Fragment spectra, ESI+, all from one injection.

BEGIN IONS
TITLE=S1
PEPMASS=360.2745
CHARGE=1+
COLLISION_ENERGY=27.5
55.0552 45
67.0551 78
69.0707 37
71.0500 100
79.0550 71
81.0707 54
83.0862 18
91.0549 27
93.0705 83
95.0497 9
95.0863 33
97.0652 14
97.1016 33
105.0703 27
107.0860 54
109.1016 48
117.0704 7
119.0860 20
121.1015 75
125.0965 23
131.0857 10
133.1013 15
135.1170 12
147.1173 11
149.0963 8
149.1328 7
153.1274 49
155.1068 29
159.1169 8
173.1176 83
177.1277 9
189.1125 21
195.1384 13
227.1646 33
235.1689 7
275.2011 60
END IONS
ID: Ion C19H38NO5+, likely [M+NH4]+ of C19H34O5; structure open.
Fragment ions: 55.0552 C4H7+ | 67.0551 C5H7+ | 69.0707 C5H9+ | 71.0500 C4H7O+ | 79.0550 C6H7+ | 81.0707 C6H9+ | 83.0862 C6H11+ | 91.0549 C7H7+ | 93.0705 C7H9+ | 95.0497 C6H7O+ | 95.0863 C7H11+ | 97.0652 C6H9O+ | 97.1016 C7H13+ | 105.0703 C8H9+ | 107.0860 C8H11+ | 109.1016 C8H13+ | 117.0704 C9H9+ | 119.0860 C9H11+ | 121.1015 C9H13+ | 125.0965 C8H13O+ | 131.0857 C10H11+ | 133.1013 C10H13+ | 135.1170 C10H15+ | 147.1173 C11H15+ | 149.0963 C10H13O+ | 149.1328 C11H17+ | 153.1274 C10H17O+ | 155.1068 C9H15O2+ | 159.1169 C12H15+ | 173.1176 C9H17O3+ | 177.1277 C12H17O+ | 189.1125 C9H17O4+ | 195.1384 C12H19O2+ | 227.1646 C13H23O3+ | 275.2011 C18H27O2+ (loss of CH11NO3)

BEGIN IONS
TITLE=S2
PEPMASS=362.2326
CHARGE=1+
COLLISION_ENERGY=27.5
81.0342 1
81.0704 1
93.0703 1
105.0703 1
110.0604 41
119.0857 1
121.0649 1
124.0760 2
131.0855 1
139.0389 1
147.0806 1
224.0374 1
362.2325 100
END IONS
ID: Composition C21H32NO4+; not identified further.
Fragment ions: 110.0604 C6H8NO+ | 362.2325 C21H32NO4+ (precursor)

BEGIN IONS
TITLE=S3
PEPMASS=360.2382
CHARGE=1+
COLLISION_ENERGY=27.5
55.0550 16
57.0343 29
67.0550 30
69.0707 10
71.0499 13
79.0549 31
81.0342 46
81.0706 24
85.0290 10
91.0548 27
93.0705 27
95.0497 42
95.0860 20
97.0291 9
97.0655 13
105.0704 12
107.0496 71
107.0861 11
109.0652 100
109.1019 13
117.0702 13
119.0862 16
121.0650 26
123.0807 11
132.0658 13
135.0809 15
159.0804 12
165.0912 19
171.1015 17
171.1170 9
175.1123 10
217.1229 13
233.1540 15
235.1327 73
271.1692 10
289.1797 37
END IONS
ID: Ion C18H34NO6+, likely [M+NH4]+ of C18H30O6; structure open.
Fragment ions: 55.0550 C4H7+ | 57.0343 C3H5O+ | 67.0550 C5H7+ | 69.0707 C5H9+ | 71.0499 C4H7O+ | 79.0549 C6H7+ | 81.0342 C5H5O+ | 81.0706 C6H9+ | 85.0290 C4H5O2+ | 91.0548 C7H7+ | 93.0705 C7H9+ | 95.0497 C6H7O+ | 95.0860 C7H11+ | 97.0291 C5H5O2+ | 97.0655 C6H9O+ | 105.0704 C8H9+ | 107.0496 C7H7O+ | 107.0861 C8H11+ | 109.0652 C7H9O+ | 109.1019 C8H13+ | 117.0702 C9H9+ | 119.0862 C9H11+ | 121.0650 C8H9O+ | 123.0807 C8H11O+ | 135.0809 C9H11O+ | 159.0804 C11H11O+ | 165.0912 C10H13O2+ | 171.1015 C9H15O3+ | 171.1170 C13H15+ | 175.1123 C12H15O+ | 233.1540 C15H21O2+ | 271.1692 C18H23O2+ (loss of H11NO4) | 289.1797 C18H25O3+ (loss of H9NO3)

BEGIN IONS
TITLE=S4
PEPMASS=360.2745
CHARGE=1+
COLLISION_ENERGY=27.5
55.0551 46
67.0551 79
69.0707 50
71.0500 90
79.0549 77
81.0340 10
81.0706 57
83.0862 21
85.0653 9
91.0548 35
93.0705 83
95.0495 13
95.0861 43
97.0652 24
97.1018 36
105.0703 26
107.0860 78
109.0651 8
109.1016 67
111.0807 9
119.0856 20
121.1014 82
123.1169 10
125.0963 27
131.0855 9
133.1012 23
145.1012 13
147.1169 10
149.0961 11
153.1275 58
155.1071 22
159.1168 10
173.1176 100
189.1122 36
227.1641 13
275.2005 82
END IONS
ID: Ion C19H38NO5+, likely [M+NH4]+ of C19H34O5; structure open. Class: Fatty Acyls.
Fragment ions: 55.0551 C4H7+ | 67.0551 C5H7+ | 69.0707 C5H9+ | 71.0500 C4H7O+ | 79.0549 C6H7+ | 81.0340 C5H5O+ | 81.0706 C6H9+ | 83.0862 C6H11+ | 85.0653 C5H9O+ | 91.0548 C7H7+ | 93.0705 C7H9+ | 95.0495 C6H7O+ | 95.0861 C7H11+ | 97.0652 C6H9O+ | 97.1018 C7H13+ | 105.0703 C8H9+ | 107.0860 C8H11+ | 109.0651 C7H9O+ | 109.1016 C8H13+ | 111.0807 C7H11O+ | 119.0856 C9H11+ | 121.1014 C9H13+ | 123.1169 C9H15+ | 125.0963 C8H13O+ | 131.0855 C10H11+ | 133.1012 C10H13+ | 145.1012 C11H13+ | 147.1169 C11H15+ | 149.0961 C10H13O+ | 153.1275 C10H17O+ | 155.1071 C9H15O2+ | 159.1168 C12H15+ | 173.1176 C9H17O3+ | 189.1122 C9H17O4+ | 227.1641 C13H23O3+ | 275.2005 C18H27O2+ (loss of CH11NO3)

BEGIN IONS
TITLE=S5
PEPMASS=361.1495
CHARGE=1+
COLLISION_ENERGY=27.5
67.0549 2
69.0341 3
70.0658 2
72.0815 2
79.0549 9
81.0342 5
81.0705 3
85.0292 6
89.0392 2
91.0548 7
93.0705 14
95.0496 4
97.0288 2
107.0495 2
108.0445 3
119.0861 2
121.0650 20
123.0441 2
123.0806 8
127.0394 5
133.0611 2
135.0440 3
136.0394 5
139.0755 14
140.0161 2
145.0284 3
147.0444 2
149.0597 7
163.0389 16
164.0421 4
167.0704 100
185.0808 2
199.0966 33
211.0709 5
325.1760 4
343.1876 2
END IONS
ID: Ion C16H25O9+, likely [M+H]+ of C16H24O9; structure open.
Chance of each structure for C16H24O9 [M+H]+: COC(=O)C1=COC(OC2OC(CO)C(O)C(O)C2O)C2CCCC12 (in silico) 0.13 | other 0.87
Fragment ions: 79.0549 C6H7+ | 81.0342 C5H5O+ | 85.0292 C4H5O2+ | 91.0548 C7H7+ | 93.0705 C7H9+ | 121.0650 C8H9O+ | 123.0806 C8H11O+ | 127.0394 C6H7O3+ | 139.0755 C8H11O2+ | 149.0597 C9H9O2+ | 163.0389 C9H7O3+ | 167.0704 C9H11O3+ | 199.0966 C10H15O4+

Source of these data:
Organism listed for the study: Coffea arabica
Acquired on: Q Exactive
Dataset: Reference metabolome of Coffea arabica, several tissues, redundant spectra removed
